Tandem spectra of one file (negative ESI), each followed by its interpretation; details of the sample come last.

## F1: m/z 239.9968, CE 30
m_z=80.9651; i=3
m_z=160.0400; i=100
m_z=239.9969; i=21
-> Likely formula C9H7NO5S ([M-H]-, ion C9H6NO5S-). Observed at 3.4 min.
Possible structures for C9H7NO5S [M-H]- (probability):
(8-hydroxyquinolin-5-yl) hydrogen sulfate, O=S(=O)(O)Oc1ccc(O)c2ncccc12 (15%)
2,8-Quinolinediol 2-sulfate, O=S(=O)(O)Oc1ccc2cccc(O)c2n1 (5%)
none of these (80%)
Peaks:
239.9969 C9H6NO5S- precursor
160.0400 C9H6NO2- loss of SO3

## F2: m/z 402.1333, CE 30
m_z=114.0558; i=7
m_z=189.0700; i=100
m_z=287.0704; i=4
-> Likely formula C16H25N3O7S ([M-H]-, ion C16H24N3O7S-). Likely class: Carboxylic acids and derivatives. Observed at 3.4 min.
Possible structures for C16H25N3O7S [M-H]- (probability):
CSCCC(NC(C)=O)C(=O)NC(CC(=O)O)C(=O)N1CCCC1C(=O)O (in silico) (23%)
none of these (77%)
Peaks:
287.0704 C11H15N2O5S- loss of C5H9NO2
114.0558 C5H8NO2-

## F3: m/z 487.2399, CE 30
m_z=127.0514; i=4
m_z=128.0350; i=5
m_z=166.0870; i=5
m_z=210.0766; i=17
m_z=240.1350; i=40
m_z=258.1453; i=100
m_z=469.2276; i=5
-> Likely formula C21H36N4O9 ([M-H]-, ion C21H35N4O9-). Observed at 3.4 min.
Peaks:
258.1453 C11H20N3O4-
240.1350 C11H18N3O3-
210.0766 C10H12NO4-
166.0870 C9H12NO2-
128.0350 C5H6NO3-

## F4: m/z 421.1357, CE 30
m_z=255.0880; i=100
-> Ion formula C18H21N4O8-; adduct and structure open. Observed at 3.4 min.
Peaks:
255.0880 C13H11N4O2- loss of C5H10O6

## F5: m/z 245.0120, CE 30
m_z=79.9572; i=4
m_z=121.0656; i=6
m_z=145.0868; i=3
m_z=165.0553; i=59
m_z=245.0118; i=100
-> Likely formula C9H10O6S ([M-H]-, ion C9H9O6S-). Observed at 3.4 min.
Possible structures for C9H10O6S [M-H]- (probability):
2-[4-(sulfooxy)phenyl]propanoic acid, CC(C(=O)O)c1ccc(OS(=O)(=O)O)cc1 (13%)
3-[4-(sulfooxy)phenyl]propanoic acid, O=C(O)CCc1ccc(OS(=O)(=O)O)cc1 (12%)
3-(3-Hydroxyphenyl)propionic acid sulfate, O=C(O)CCc1cccc(OS(=O)(=O)O)c1 (11%)
none of these (64%)
Peaks:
245.0118 C9H9O6S- precursor
165.0553 C9H9O3- loss of SO3
121.0656 C8H9O- loss of CO5S

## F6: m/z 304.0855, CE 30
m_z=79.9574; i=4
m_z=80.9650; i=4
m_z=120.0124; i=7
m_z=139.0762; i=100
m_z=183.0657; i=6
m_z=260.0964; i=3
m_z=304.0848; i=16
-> Likely formula C12H19NO6S ([M-H]-, ion C12H18NO6S-). Likely class: Carboxylic acids and derivatives. Observed at 3.4 min.
Possible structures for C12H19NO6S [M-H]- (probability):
NC(CSC(C=CCCCC(=O)O)CC(=O)O)C(=O)O (in silico) (19%)
none of these (81%)
Peaks:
304.0848 C12H18NO6S- precursor
183.0657 C9H11O4- loss of C3H7NO2S
139.0762 C8H11O2- loss of C4H7NO4S
120.0124 C3H6NO2S- loss of C9H12O4
80.9650 HO3S-

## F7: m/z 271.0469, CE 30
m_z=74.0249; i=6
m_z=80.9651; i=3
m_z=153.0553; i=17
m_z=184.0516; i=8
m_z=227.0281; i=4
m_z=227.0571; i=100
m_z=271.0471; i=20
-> Likely formula C12H8N4O4 ([M-H]-, ion C12H7N4O4-). Observed at 3.4 min.
Peaks:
271.0471 C12H7N4O4- precursor
227.0571 C11H7N4O2- loss of CO2
184.0516 C10H6N3O- loss of C2HNO3

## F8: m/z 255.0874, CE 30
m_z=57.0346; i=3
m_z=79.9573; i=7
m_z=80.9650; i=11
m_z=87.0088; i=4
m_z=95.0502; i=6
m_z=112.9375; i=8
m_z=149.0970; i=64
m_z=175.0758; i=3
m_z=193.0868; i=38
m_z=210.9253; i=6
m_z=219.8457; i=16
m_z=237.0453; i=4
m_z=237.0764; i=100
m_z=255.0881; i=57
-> Ion formula C12H15O6-; adduct and structure open. Observed at 3.4 min.
Peaks:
255.0881 C12H15O6- precursor
237.0764 C12H13O5- loss of H2O
193.0868 C11H13O3- loss of CH2O3
149.0970 C10H13O- loss of C2H2O5
95.0502 C6H7O- loss of C6H8O5
87.0088 C3H3O3- loss of C9H12O3

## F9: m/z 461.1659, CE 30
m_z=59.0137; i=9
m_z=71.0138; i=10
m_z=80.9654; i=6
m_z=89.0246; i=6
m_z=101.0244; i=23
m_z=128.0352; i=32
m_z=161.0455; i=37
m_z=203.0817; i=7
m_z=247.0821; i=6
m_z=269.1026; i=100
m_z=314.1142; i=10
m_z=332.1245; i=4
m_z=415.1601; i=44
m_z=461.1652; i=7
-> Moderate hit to hydrangeifolin I, CC1OC(OCC2OC(OCc3ccccc3)C(O)C(O)C2O)C(O)C(O)C1O; C19H28O10 as [M+HCOO]-. The formula is firmer than the structure. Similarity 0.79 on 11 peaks. Observed at 3.5 min.
Peaks:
461.1652 C20H29O12- precursor
415.1601 C19H27O10- loss of CH2O2
269.1026 C13H17O6- loss of C7H12O6
247.0821 C10H15O7-
161.0455 C6H9O5-
101.0244 C4H5O3-
89.0246 C3H5O3-
71.0138 C3H3O2-
59.0137 C2H3O2-

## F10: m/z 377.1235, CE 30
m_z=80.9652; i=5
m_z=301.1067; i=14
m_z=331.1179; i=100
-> Ion formula C19H21O8-; adduct and structure open. Observed at 3.5 min.
Peaks:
331.1179 C18H19O6- loss of CH2O2
301.1067 C17H17O5- loss of C2H4O3

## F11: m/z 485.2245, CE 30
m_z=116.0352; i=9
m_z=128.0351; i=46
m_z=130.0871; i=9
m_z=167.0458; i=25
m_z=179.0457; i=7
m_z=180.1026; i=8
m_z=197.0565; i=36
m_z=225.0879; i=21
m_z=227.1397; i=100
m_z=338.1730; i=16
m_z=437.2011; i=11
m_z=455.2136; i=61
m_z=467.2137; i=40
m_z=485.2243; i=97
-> Likely formula C21H34N4O9 ([M-H]-, ion C21H33N4O9-). Observed at 3.5 min.
Peaks:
485.2243 C21H33N4O9- precursor
467.2137 C21H31N4O8- loss of H2O
455.2136 C20H31N4O8- loss of CH2O
338.1730 C18H26O6-•
227.1397 C11H19N2O3-
225.0879 C10H13N2O4-
197.0565 C8H9N2O4-
180.1026 C10H14NO2-
179.0457 C8H7N2O3-
167.0458 C7H7N2O3-
130.0871 C6H12NO2-
128.0351 C5H6NO3-
116.0352 C4H6NO3-

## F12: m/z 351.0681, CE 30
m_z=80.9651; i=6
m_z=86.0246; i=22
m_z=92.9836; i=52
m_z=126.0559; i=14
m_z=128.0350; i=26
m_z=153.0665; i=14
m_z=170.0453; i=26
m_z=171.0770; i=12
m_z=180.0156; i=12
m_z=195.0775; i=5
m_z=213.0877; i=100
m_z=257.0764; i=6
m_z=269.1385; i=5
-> Likely formula C12H20N2O6S2 ([M-H]-, ion C12H19N2O6S2-). Observed at 3.5 min.
Peaks:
257.0764 C10H13N2O6- loss of C2H6S2
213.0877 C9H13N2O4- loss of C3H6O2S2
195.0775 C9H11N2O3- loss of C3H8O3S2
180.0156 C5H10NO2S2- loss of C7H9NO4
171.0770 C7H11N2O3- loss of C5H8O3S2
170.0453 C7H8NO4- loss of C5H11NO2S2
153.0665 C7H9N2O2- loss of C5H10O4S2
128.0350 C5H6NO3-
126.0559 C6H8NO2-
86.0246 C3H4NO2-
80.9651 HO3S-

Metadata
Organism or sample type: Mus musculus
Instrument: Thermo Orbitrap Exploris 120
Study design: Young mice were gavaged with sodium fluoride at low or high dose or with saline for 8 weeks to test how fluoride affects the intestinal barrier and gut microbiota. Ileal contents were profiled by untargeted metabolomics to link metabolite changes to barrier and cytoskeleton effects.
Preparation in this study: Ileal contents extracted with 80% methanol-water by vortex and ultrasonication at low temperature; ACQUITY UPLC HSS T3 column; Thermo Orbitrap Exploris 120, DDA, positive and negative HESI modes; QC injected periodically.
Strain: C57BL/6J
Extract: 80% methanol-water
Material: ileal contents
Time: 8 weeks
Treatment: saline control (gavage)
Dose: 0 mg/kg
Title: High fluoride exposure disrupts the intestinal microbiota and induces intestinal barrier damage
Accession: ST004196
